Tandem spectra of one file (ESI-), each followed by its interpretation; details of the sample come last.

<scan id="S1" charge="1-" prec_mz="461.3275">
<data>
  <Peak mz="461.3276" intensity="999" ion="C28H45O5- precursor"/>
  <Peak mz="149.0608" intensity="740" ion="C9H9O2-"/>
  <Peak mz="400.2985" intensity="143" ion="C26H40O3-•"/>
  <Peak mz="335.2961" intensity="136" ion="C22H39O2- loss of C6H6O3"/>
  <Peak mz="415.3238" intensity="101"/>
  <Peak mz="311.2583" intensity="94"/>
  <Peak mz="125.0244" intensity="71" ion="C6H5O3-"/>
  <Peak mz="136.0529" intensity="56"/>
  <Peak mz="162.0690" intensity="17"/>
  <Peak mz="151.0401" intensity="16"/>
  <Peak mz="265.2530" intensity="15"/>
</data>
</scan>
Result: Ion formula C28H45O5-; adduct and structure open. Class: Prenol lipids. Collision energy 27.5.

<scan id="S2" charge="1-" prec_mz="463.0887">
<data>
  <Peak mz="135.0300" intensity="999" ion="C4H7O5-"/>
  <Peak mz="327.0515" intensity="757" ion="C17H11O7- loss of C4H8O5"/>
  <Peak mz="177.0193" intensity="500" ion="C9H5O4-"/>
  <Peak mz="165.0192" intensity="426" ion="C8H5O4-"/>
  <Peak mz="161.0242" intensity="241" ion="C9H5O3-"/>
  <Peak mz="75.0085" intensity="235" ion="C2H3O3-"/>
  <Peak mz="163.0038" intensity="157"/>
  <Peak mz="149.0243" intensity="128" ion="C8H5O3-"/>
  <Peak mz="176.0115" intensity="97"/>
  <Peak mz="218.0222" intensity="60"/>
  <Peak mz="309.0398" intensity="57" ion="C17H9O6- loss of C4H10O6"/>
  <Peak mz="190.0276" intensity="50"/>
  <Peak mz="202.9992" intensity="49"/>
  <Peak mz="109.0295" intensity="45" ion="C6H5O2-"/>
  <Peak mz="125.0240" intensity="45" ion="C6H5O3-"/>
  <Peak mz="205.0143" intensity="42"/>
  <Peak mz="327.0148" intensity="42"/>
  <Peak mz="373.0592" intensity="40"/>
</data>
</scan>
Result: C21H19O12-; most likely C21H20O12 as [M-H]-. No structure assigned. Collision energy 27.5.

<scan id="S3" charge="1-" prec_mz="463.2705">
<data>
  <Peak mz="463.2700" intensity="999" ion="C26H39O7- precursor"/>
  <Peak mz="175.0400" intensity="997" ion="C10H7O3-"/>
  <Peak mz="160.0163" intensity="297"/>
  <Peak mz="287.2229" intensity="198" ion="C16H31O4- loss of C10H8O3"/>
  <Peak mz="300.0278" intensity="119"/>
  <Peak mz="431.2449" intensity="95" ion="C25H35O6- loss of CH4O"/>
  <Peak mz="134.0370" intensity="89"/>
  <Peak mz="193.0500" intensity="89" ion="C10H9O4-"/>
  <Peak mz="161.0242" intensity="48" ion="C9H5O3-"/>
  <Peak mz="271.0237" intensity="41"/>
  <Peak mz="194.9873" intensity="37"/>
  <Peak mz="305.1383" intensity="33"/>
  <Peak mz="301.0353" intensity="28"/>
  <Peak mz="120.0856" intensity="22"/>
</data>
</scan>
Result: C26H39O7-; most likely C26H40O7 as [M-H]-. No structure assigned. Collision energy 27.5.

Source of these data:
Study organism: Taxus wallichiana var. chinensis
MS platform: Q Exactive
Data set: Reference metabolome of Taxus wallichiana var. chinensis, several tissues, redundant spectra removed
